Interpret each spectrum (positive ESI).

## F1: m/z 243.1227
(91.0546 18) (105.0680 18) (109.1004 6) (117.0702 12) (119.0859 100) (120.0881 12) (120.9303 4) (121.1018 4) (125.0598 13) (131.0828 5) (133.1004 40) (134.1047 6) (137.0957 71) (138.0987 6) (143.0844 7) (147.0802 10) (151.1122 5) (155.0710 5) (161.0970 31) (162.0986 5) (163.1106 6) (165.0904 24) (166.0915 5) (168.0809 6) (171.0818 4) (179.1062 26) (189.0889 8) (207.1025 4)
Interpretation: Fragment formulas: 137.0957 C9H13O+, 133.1004 C10H13+, 119.0859 C9H11+. Ion C12H19O5+, likely [M+H]+ of C12H18O5; structure open. Confidence 0.96. Eluted at 3.5 min.

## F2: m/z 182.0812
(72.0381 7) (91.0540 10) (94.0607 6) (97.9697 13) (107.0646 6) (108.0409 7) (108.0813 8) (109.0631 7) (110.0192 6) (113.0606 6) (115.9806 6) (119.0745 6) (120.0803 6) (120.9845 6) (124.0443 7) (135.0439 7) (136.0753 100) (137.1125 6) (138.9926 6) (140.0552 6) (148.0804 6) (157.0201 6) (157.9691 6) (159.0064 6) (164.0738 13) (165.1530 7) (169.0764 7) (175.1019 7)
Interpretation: Ion C9H12NO3+, likely [M+H]+ of C9H11NO3; structure open. Confidence 0.90. Eluted at 4.2 min.

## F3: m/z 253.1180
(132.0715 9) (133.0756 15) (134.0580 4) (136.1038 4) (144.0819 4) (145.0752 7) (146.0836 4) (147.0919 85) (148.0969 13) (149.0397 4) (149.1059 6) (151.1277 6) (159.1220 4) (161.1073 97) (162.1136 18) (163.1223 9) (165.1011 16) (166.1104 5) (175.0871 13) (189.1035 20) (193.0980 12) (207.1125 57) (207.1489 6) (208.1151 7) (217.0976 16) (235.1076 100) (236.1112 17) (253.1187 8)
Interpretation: Ion C12H17N2O4+, likely [M+H]+ of C12H16N2O4; structure open. Likely class: Diazines. Confidence 0.98. Eluted at 3.5 min.
Possible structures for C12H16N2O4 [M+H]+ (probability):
3-ethyl-2,5-pyrazinedipropanoic acid, CCc1nc(CCC(=O)O)cnc1CCC(=O)O, p=0.43
Cc1nc(CCC(=O)O)c(C)nc1CCC(=O)O, p=0.11
O=C(O)CCCc1cnc(CCCC(=O)O)cn1 (in silico), p=0.03
not listed, p=0.43

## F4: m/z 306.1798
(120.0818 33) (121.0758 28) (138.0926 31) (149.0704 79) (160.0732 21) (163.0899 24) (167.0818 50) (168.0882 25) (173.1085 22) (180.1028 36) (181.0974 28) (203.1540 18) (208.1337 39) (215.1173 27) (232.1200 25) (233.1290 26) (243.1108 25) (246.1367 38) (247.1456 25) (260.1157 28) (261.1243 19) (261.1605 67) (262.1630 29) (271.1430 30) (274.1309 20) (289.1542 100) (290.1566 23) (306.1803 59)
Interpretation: Composition C16H24N3O3+; not identified further. Confidence 0.97. Eluted at 3.7 min.

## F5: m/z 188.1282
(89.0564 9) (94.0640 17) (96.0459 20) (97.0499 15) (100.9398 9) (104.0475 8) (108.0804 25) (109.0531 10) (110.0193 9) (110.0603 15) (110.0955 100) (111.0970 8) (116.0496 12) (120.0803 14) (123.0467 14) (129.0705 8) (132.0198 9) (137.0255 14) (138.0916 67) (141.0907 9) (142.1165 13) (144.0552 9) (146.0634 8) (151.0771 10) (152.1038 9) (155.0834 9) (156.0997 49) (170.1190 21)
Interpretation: Ion C9H18NO3+, likely [M+H]+ of C9H17NO3; structure open. Confidence 0.91. Eluted at 3.2 min.

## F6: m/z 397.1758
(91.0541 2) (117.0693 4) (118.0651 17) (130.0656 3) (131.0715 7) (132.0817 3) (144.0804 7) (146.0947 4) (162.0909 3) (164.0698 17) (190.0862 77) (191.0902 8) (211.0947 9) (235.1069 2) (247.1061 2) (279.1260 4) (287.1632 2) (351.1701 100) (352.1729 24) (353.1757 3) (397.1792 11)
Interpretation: Level 3: C22H24N2O5 | [M+H]+ | Benazeprilat or isomer | O=C(O)CN1C(=O)C(NC(CCc2ccccc2)C(=O)O)CCc2ccccc21. Belongs to Organic acids and derivatives > Carboxylic acids and derivatives. Eluted at 4.3 min.

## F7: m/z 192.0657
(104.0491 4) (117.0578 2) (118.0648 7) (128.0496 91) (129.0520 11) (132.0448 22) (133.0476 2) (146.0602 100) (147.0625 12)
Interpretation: Fragment formulas: 146.0602 C9H8NO+, 128.0496 C9H6N+. Neutral formula C10H9NO3 ([M+H]+); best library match (2-oxo-2,3-dihydro-1H-indol-3-yl)acetic acid, SMILES C(=O)(O)CC1C(O)=Nc2ccccc21. Eluted at 2.8 min.

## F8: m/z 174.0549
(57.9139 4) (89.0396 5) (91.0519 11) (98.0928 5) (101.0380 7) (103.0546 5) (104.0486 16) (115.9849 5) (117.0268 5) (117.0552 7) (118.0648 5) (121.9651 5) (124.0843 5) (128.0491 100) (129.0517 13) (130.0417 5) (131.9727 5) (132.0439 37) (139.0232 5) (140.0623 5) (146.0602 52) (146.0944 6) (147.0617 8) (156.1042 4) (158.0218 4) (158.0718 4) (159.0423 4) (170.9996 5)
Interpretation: Composition C10H8NO2+; not identified further. Likely class: Indoles and derivatives. Confidence 1.00. Eluted at 2.8 min.
Possible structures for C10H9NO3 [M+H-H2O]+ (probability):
(2-oxo-2,3-dihydro-1H-indol-3-yl)acetic acid, O=C(O)CC1C(O)=Nc2ccccc21, p=0.30
not listed, p=0.70

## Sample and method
Organism or sample type: Homo sapiens
MS platform: maXis
Run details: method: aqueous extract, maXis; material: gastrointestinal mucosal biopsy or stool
Data set: Human dataset
Accession: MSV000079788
